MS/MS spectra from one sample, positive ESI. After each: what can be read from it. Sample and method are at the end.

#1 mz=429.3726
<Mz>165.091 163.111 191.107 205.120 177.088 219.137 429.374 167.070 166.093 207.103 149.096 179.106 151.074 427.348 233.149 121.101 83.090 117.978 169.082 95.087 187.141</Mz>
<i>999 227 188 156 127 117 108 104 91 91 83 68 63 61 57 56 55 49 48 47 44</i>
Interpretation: The ion is C29H49O2+. Likely class: Prenol lipids. Confidence 0.98. Eluted at 10.2 min.
Possible structures for C29H48O2 [M+H]+ (probability): Cc1c(C)c2c(c(C)c1O)CCC(C)(C=CCC(C)CCCC(C)CCCC(C)C)O2, p=0.26 | not listed, p=0.74
Annotated peaks: 95.087: C7H11+ | 121.101: C9H13+ | 149.096: C10H13O+ | 151.074: C9H11O2+ | 163.111: C11H15O+ | 165.091: C10H13O2+ | 179.106: C11H15O2+ | 191.107: C12H15O2+ | 219.137: C14H19O2+ | 429.374: precursor

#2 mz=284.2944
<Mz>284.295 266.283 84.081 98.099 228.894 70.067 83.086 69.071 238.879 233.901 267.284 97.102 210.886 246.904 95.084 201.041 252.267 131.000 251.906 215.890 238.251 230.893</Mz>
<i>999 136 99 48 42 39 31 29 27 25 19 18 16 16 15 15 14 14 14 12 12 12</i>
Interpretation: C18H38NO+; most likely C18H37NO as [M+H]+. No structure assigned. Confidence 0.94. Eluted at 9.3 min.
Annotated peaks: 69.071: C5H9+ | 70.067: C4H8N+ | 83.086: C6H11+ | 84.081: C5H10N+ | 95.084: C7H11+ | 97.102: C7H13+ | 238.251: C16H32N+ (loss of C2H6O) | 252.267: C17H34N+ (loss of CH4O) | 266.283: C18H36N+ (loss of H2O) | 284.295: precursor

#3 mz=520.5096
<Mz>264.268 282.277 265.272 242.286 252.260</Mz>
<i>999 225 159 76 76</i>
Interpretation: Fragments are those of a ceramide. Mass fits Cer 18:1;O2/16:0, C34H67NO3, as [M+H-H2O]+. Double-bond positions are not determined. Eluted at 10.9 min.
Annotated peaks: 242.286: C16H36N+ | 264.268: C18H34N+ | 282.277: C18H36NO+

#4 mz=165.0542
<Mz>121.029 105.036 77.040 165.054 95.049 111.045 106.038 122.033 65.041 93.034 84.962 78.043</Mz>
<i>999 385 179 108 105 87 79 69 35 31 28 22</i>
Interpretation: The ion is C9H9O3+. Confidence 0.99. Eluted at 5.2 min.
Annotated peaks: 77.040: C6H5+ (loss of C3H4O3) | 95.049: C6H7O+ (loss of C3H2O2) | 111.045: C6H7O2+ (loss of C3H2O) | 121.029: C7H5O2+ (loss of C2H4O) | 165.054: precursor

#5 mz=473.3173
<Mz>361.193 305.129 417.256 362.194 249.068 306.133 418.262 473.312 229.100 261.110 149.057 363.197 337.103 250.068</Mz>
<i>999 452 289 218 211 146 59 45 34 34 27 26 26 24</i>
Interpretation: C29H46O3P+; most likely C29H45O3P as [M+H]+. No structure assigned. Likely class: Benzene and substituted derivatives. Confidence 0.94. Eluted at 9.3 min.
Possible structures for C29H45O3P [M+H]+ (probability): CC(C)(C)c1ccc(OP(C)(=O)Oc2ccc(C(C)(C)C)cc2C(C)(C)C)c(C(C)(C)C)c1, p=0.25 | bis(2,4-ditert-butylphenyl) methyl phosphite, COP(Oc1ccc(C(C)(C)C)cc1C(C)(C)C)Oc1ccc(C(C)(C)C)cc1C(C)(C)C, p=0.14 | Cc1cc(C(C)(C)C)c(OP(O)Oc2ccc(C(C)(C)C)cc2C(C)(C)C)c(C(C)(C)C)c1, p=0.11 | not listed, p=0.50
Annotated peaks: 305.129: C17H22O3P+ | 361.193: C21H30O3P+ | 417.256: C25H38O3P+ (loss of C4H8)

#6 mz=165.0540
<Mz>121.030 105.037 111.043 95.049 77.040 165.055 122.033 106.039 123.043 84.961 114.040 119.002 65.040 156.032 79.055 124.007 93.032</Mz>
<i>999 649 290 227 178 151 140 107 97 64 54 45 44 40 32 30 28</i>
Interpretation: The ion is C9H9O3+. Confidence 0.99. Eluted at 5.2 min.
Annotated peaks: 65.040: C5H5+ | 77.040: C6H5+ (loss of C3H4O3) | 95.049: C6H7O+ (loss of C3H2O2) | 111.043: C6H7O2+ (loss of C3H2O) | 121.030: C7H5O2+ (loss of C2H4O) | 123.043: C7H7O2+ (loss of C2H2O) | 165.055: precursor

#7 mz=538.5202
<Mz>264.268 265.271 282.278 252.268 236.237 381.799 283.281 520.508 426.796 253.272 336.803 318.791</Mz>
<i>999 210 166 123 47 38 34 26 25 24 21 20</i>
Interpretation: [M+H]+ of Cer 18:1;O2/16:0, C34H67NO3 (rule-based lipid annotation). Eluted at 10.8 min.
Annotated peaks: 236.237: C16H30N+ | 252.268: C17H34N+ | 264.268: C18H34N+ | 282.278: C18H36NO+

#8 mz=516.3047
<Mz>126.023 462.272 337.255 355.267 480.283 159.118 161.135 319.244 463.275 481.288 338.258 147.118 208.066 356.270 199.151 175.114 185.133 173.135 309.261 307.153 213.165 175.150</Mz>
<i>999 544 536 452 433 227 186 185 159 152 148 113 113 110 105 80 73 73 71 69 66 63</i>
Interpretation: C26H46NO7S+; most likely C26H45NO7S as [M+H]+. No structure assigned. Likely class: Steroids and steroid derivatives. Confidence 0.97. Eluted at 4.2 min.
Possible structures for C26H45NO7S [M+H]+ (probability): taurohyocholic acid, CC(CCC(=O)NCCS(=O)(=O)O)C1CCC2C3C(O)C(O)C4CC(O)CCC4(C)C3CCC12C, p=0.30 | CC(CCC(=O)NCCS(=O)(=O)O)C1CCC2C3(O)CCC4CC(O)CCC4(C)C3CC(O)C12C, p=0.05 | CC(CCC(=O)NCCS(=O)(=O)O)C1CCC2C3CC(O)C4CC(O)CCC4(C)C3CC(O)C12C, p=0.03 | not listed, p=0.62
Annotated peaks: 126.023: C2H8NO3S+ | 147.118: C11H15+ | 159.118: C12H15+ | 185.133: C14H17+ | 208.066: C7H14NO4S+ | 307.153: C17H23O5+ | 462.272: C26H40NO4S+ (loss of 3 H2O) | 480.283: C26H42NO5S+ (loss of 2 H2O)

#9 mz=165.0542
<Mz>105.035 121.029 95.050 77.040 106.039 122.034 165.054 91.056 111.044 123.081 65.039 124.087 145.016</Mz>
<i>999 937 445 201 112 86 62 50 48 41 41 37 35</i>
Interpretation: The ion is C9H9O3+. Confidence 0.99. Eluted at 5.2 min.
Annotated peaks: 65.039: C5H5+ | 77.040: C6H5+ (loss of C3H4O3) | 91.056: C7H7+ (loss of C2H2O3) | 95.050: C6H7O+ (loss of C3H2O2) | 105.035: C7H5O+ (loss of C2H4O2) | 111.044: C6H7O2+ (loss of C3H2O) | 121.029: C7H5O2+ (loss of C2H4O) | 165.054: precursor

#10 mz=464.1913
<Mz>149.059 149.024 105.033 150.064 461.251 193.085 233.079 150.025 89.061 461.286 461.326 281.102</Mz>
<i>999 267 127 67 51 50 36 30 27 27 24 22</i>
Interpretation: C23H30NO9+; most likely C23H26O9 as [M+NH4]+. No structure assigned. Likely class: Benzene and substituted derivatives. Confidence 0.96. Eluted at 5.2 min.
Possible structures for C23H26O9 [M+NH4]+ (probability): O=C(OCCOCCOC(=O)c1ccccc1C(=O)OCCOCCO)c1ccccc1 (in silico), p=0.23 | not listed, p=0.77
Annotated peaks: 105.033: C7H5O+ | 149.024: C8H5O3+ | 149.059: C9H9O2+ | 193.085: C11H13O3+

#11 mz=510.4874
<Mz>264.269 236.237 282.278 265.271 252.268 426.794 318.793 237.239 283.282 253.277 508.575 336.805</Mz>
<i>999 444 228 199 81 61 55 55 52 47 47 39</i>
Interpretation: Lipid: Cer 32:1;O2 (C32H63NO3, [M+H]+). Eluted at 10.3 min.
Annotated peaks: 236.237: C16H30N+ | 252.268: C17H34N+ | 264.269: C18H34N+ | 282.278: C18H36NO+

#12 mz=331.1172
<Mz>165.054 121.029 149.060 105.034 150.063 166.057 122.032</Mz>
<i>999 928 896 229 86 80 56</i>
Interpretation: C18H19O6+; most likely C18H18O6 as [M+H]+. No structure assigned. Confidence 1.00. Eluted at 5.2 min.
Possible structures for C18H18O6 [M+H]+ (probability): O=C(OCCOCCOC(=O)c1ccc(O)cc1)c1ccccc1 (in silico), p=0.17 | O=C(OCCOCCOC(=O)c1ccccc1O)c1ccccc1 (in silico), p=0.06 | not listed, p=0.77
Annotated peaks: 105.034: C7H5O+ | 121.029: C7H5O2+ | 149.060: C9H9O2+ | 165.054: C9H9O3+

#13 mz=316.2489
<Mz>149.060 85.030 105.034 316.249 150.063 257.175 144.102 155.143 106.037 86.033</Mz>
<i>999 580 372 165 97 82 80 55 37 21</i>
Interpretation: [M+H]+ of CAR 10:0, C17H33NO4 (rule-based lipid annotation). Eluted at 5.0 min.
Annotated peaks: 85.030: C4H5O2+ | 105.034: C7H5O+ | 144.102: C7H14NO2+ | 149.060: C9H9O2+ | 155.143: C10H19O+ | 257.175: C14H25O4+ (loss of C3H9N) | 316.249: precursor

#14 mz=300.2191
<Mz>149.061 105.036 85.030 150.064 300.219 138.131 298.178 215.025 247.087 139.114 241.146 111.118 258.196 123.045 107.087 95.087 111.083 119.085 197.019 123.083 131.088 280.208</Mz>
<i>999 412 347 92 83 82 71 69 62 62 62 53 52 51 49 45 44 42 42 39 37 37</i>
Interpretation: The ion is C16H30NO4+. Likely class: Fatty Acyls. Confidence 0.98. Eluted at 4.1 min.
Annotated peaks: 85.030: C4H5O2+ | 95.087: C7H11+ | 105.036: C7H5O+ | 107.087: C8H11+ | 111.083: C7H11O+ | 111.118: C8H15+ | 119.085: C9H11+ | 123.045: C7H7O2+ | 139.114: C9H15O+ | 149.061: C9H9O2+ | 241.146: C13H21O4+ (loss of C3H9N) | 300.219: precursor

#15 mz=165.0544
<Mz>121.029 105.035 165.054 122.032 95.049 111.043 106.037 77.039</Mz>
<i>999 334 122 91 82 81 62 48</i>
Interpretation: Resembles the [M+H]+ spectrum of 4-Allylpyrocatechol (C=CCc1ccc(O)c(O)c1, m/z 151.0754); the precursor differs by +O -H2. Ion C9H9O3+, neutral C9H8O3. Treat the relationship as a lead only. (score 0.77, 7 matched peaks) Possibly an in-source product of scan 12. Eluted at 5.1 min.
Annotated peaks: 95.049: C6H7O+ (loss of C3H2O2) | 105.035: C7H5O+ (loss of C2H4O2) | 121.029: C7H5O2+ (loss of C2H4O) | 165.054: precursor

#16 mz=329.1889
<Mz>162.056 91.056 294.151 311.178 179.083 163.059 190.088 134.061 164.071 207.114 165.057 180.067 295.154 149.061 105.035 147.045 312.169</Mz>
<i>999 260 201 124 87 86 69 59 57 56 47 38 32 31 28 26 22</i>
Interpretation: Neutral formula C19H24N2O3 ([M+H]+); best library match labetalol, SMILES C(O)(CNC(C)CCc1ccccc1)c1ccc(O)c(C(N)=O)c1. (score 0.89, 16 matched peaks). Eluted at 3.7 min.
Annotated peaks: 91.056: C7H7+ benzyl/tropylium | 134.061: C8H8NO+ | 147.045: C9H7O2+ | 162.056: C9H8NO2+ | 164.071: C9H10NO2+ | 165.057: C9H9O3+ | 179.083: C9H11N2O2+ | 180.067: C9H10NO3+ (*CC(O)c1ccc(O)c(C(N)=O)c1) | 190.088: C11H12NO2+ | 207.114: C11H15N2O2+ | 294.151: C19H20NO2+ (loss of H2O + NH3) | 311.178: C19H23N2O2+ (loss of H2O)

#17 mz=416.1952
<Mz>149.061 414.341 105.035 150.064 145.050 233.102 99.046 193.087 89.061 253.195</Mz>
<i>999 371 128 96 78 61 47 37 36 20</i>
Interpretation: C19H30NO9+; most likely C19H26O9 as [M+NH4]+. No structure assigned. Likely class: Benzene and substituted derivatives. Confidence 0.94. Eluted at 4.5 min.
Possible structures for C19H26O9 [M+NH4]+ (probability): O=C(CCC(=O)OCCOCCOC(=O)c1ccccc1)OCCOCCO (in silico), p=0.21 | not listed, p=0.79
Annotated peaks: 99.046: C5H7O2+ | 105.035: C7H5O+ | 145.050: C6H9O4+ | 149.061: C9H9O2+ | 233.102: C10H17O6+

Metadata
Sample origin: Homo sapiens
MS platform: maXis
Preparation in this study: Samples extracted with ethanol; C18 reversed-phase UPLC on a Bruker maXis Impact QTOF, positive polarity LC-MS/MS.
This injection: clinical group: healthy late preterm infant; material: feces; method: C18 RP-UPLC maXis Impact positive mode
